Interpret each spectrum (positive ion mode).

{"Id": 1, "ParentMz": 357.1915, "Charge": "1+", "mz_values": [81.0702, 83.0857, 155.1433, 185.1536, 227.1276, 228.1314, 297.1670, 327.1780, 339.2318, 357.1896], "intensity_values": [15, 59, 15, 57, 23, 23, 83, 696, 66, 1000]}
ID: No annotation. RT = 6.0 min

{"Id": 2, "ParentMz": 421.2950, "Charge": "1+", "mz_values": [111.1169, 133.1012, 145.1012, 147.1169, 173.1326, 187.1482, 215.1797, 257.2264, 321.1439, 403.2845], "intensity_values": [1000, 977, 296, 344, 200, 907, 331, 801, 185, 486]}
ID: Ion formula probably C25H41O5+. (p = 0.77). RT = 6.0 min.
Assigned peaks: m/z 111.1169 C8H15+ | m/z 133.1012 C10H13+ | m/z 145.1012 C11H13+ | m/z 147.1169 C11H15+ | m/z 173.1326 C13H17+ | m/z 187.1482 C14H19+ | m/z 215.1797 C16H23+ | m/z 257.2264 C19H29+ (loss of C6H12O5) | m/z 403.2845 C25H39O4+ (loss of H2O)

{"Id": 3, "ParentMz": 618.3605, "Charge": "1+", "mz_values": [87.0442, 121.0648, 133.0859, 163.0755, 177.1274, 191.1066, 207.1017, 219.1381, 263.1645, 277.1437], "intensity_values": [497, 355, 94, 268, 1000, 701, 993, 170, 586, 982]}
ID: Ion C34H52NO9+, likely [M+NH4]+ of C34H48O9; structure open. (p = 0.93). RT = 6.2 min.
Assigned peaks: m/z 87.0442 C4H7O2+ | m/z 121.0648 C8H9O+ | m/z 163.0755 C10H11O2+ | m/z 177.1274 C12H17O+ | m/z 191.1066 C12H15O2+ | m/z 207.1017 C12H15O3+ | m/z 219.1381 C14H19O2+ | m/z 263.1645 C16H23O3+ | m/z 277.1437 C16H21O4+

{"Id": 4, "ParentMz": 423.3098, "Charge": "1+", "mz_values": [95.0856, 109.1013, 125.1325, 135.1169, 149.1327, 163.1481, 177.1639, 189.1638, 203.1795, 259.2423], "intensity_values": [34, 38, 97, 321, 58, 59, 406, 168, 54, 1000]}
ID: Ion C25H43O5+, likely [M+H]+ of C25H42O5; structure open. Class: Prenol lipids. (p = 0.96). RT = 6.2 min.
Assigned peaks: m/z 125.1325 C9H17+ | m/z 135.1169 C10H15+ | m/z 149.1327 C11H17+ | m/z 163.1481 C12H19+ | m/z 177.1639 C13H21+ | m/z 189.1638 C14H21+ | m/z 203.1795 C15H23+ | m/z 259.2423 C19H31+ (loss of C6H12O5)

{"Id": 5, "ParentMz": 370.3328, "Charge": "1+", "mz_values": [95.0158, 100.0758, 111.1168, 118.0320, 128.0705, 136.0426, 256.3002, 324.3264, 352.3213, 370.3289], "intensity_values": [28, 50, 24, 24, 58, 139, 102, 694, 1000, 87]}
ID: Ion C22H44NO3+, likely [M+H]+ of C22H43NO3; structure open. Class: Fatty Acyls. (p = 0.99). RT = 6.7 min.
Possible structures for C22H43NO3 [M+H]+ (probability): 10% CCCCCCCCCCCCCCCCCNC(=O)CCCC(=O)O (in silico) | 3% CCCCCCCCCCCCCCCCN(C)C(=O)CCCC(=O)O (in silico) | 87% none of these
Assigned peaks: m/z 100.0758 C5H10NO+ | m/z 128.0705 C6H10NO2+ | m/z 256.3002 C17H38N+ (loss of C5H6O3) | m/z 324.3264 C21H42NO+ (loss of CH2O2) | m/z 352.3213 C22H42NO2+ (loss of H2O) | m/z 370.3289 C22H44NO3+ precursor

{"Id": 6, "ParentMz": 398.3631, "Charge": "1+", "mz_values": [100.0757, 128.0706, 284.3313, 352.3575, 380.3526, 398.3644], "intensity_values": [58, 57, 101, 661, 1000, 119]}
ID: Ion C24H48NO3+, likely [M+H]+ of C24H47NO3; structure open. Class: Fatty Acyls. (p = 0.99). RT = 7.2 min.
Possible structures for C24H47NO3 [M+H]+ (probability): 23% CCCCCCCCCCCCCCCCCCN(C)C(=O)CCCC(=O)O (in silico) | 77% none of these
Assigned peaks: m/z 100.0757 C5H10NO+ | m/z 128.0706 C6H10NO2+ | m/z 284.3313 C19H42N+ (loss of C5H6O3) | m/z 352.3575 C23H46NO+ (loss of CH2O2) | m/z 380.3526 C24H46NO2+ (loss of H2O) | m/z 398.3644 C24H48NO3+ precursor

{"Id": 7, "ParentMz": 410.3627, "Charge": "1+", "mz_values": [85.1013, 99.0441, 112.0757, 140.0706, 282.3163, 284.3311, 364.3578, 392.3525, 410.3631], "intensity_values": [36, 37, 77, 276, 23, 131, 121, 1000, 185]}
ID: Ion C25H48NO3+, likely [M+H]+ of C25H47NO3; structure open. Class: Fatty Acyls. (p = 0.99). RT = 7.4 min.
Assigned peaks: m/z 112.0757 C6H10NO+ | m/z 140.0706 C7H10NO2+ | m/z 284.3311 C19H42N+ (loss of C6H6O3) | m/z 364.3578 C24H46NO+ (loss of CH2O2) | m/z 392.3525 C25H46NO2+ (loss of H2O) | m/z 410.3631 C25H48NO3+ precursor

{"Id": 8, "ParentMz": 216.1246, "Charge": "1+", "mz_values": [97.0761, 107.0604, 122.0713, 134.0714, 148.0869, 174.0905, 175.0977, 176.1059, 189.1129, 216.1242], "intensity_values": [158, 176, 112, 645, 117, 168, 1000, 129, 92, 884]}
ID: Ion formula C11H14N5+; adduct and structure open. (p = 1.00). RT = 7.5 min.
Assigned peaks: m/z 97.0761 C5H9N2+ (loss of C6H5N3) | m/z 107.0604 C6H7N2+ (loss of C5H7N3) | m/z 122.0713 C6H8N3+ (loss of C5H6N2) | m/z 134.0714 C7H8N3+ (loss of C4H6N2) | m/z 148.0869 C8H10N3+ (loss of C3H4N2) | m/z 174.0905 C9H10N4+• | m/z 175.0977 C9H11N4+ (loss of C2H3N) | m/z 176.1059 C9H12N4+• | m/z 189.1129 C10H13N4+ (loss of HCN) | m/z 216.1242 C11H14N5+ precursor

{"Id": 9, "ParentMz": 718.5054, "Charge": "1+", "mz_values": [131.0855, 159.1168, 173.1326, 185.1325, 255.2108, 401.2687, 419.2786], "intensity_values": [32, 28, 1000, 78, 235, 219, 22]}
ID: Ion C45H68NO6+, likely [M+NH4]+ of C45H64O6; structure open. Class: Prenol lipids. (p = 0.99). RT = 7.5 min.
Possible structures for C45H64O6 [M+NH4]+ (probability): 47% CC(C)c1ccc2c(c1)CCC1C(C)(C(=O)OCC(CO)(CO)COC(=O)C3(C)CCCC4(C)c5ccc(C(C)C)cc5CCC34)CCCC21C | 10% CC(C)c1ccc2c(c1)CCC1CC(C)(C(=O)OCC(CO)(CO)COC(=O)C3(C)CCC4(C)c5ccc(C(C)C)cc5CCC4C3)CCC21C | 6% CC(C)c1ccc2c(c1)CCC1C(C)C(C(=O)OCC(CO)(CO)COC(=O)C3(C)CCCC4(C)c5ccc(C(C)C)cc5CCC34)CCC21C | 37% none of these
Assigned peaks: m/z 173.1326 C13H17+ | m/z 185.1325 C14H17+ | m/z 255.2108 C19H27+ | m/z 401.2687 C25H37O4+

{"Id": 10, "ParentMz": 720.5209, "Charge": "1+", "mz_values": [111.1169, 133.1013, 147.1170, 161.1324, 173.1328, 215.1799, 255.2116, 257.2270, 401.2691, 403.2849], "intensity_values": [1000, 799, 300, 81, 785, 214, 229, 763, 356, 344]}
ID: Ion C45H70NO6+, likely [M+NH4]+ of C45H66O6; structure open. Class: Prenol lipids. (p = 0.98). RT = 7.9 min.
Possible structures for C45H66O6 [M+NH4]+ (probability): 10% CC(C)C1=CCC2C(=C1)CCC1C(C)(C(=O)OCC(CO)(CO)COC(=O)C3(C)CCCC4(C)c5ccc(C(C)C)cc5CCC34)CCCC21C (in silico) | 90% none of these
Assigned peaks: m/z 111.1169 C8H15+ | m/z 133.1013 C10H13+ | m/z 147.1170 C11H15+ | m/z 161.1324 C12H17+ | m/z 173.1328 C13H17+ | m/z 215.1799 C16H23+ | m/z 255.2116 C19H27+ | m/z 257.2270 C19H29+ | m/z 401.2691 C25H37O4+ | m/z 403.2849 C25H39O4+

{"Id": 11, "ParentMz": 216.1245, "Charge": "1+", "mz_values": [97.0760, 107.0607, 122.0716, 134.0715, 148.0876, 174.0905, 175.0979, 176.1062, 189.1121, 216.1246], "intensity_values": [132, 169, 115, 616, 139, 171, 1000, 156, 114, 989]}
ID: Ion formula C11H14N5+; adduct and structure open. (p = 1.00). RT = 8.0 min.
Assigned peaks: m/z 97.0760 C5H9N2+ (loss of C6H5N3) | m/z 107.0607 C6H7N2+ (loss of C5H7N3) | m/z 122.0716 C6H8N3+ (loss of C5H6N2) | m/z 134.0715 C7H8N3+ (loss of C4H6N2) | m/z 148.0876 C8H10N3+ (loss of C3H4N2) | m/z 174.0905 C9H10N4+• | m/z 175.0979 C9H11N4+ (loss of C2H3N) | m/z 176.1062 C9H12N4+• | m/z 216.1246 C11H14N5+ precursor

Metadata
Instrument: Q Exactive
Study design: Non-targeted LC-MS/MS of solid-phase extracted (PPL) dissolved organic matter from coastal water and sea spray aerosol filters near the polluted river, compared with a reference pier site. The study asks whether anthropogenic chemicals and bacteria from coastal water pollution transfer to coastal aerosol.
Run type: blank
Project: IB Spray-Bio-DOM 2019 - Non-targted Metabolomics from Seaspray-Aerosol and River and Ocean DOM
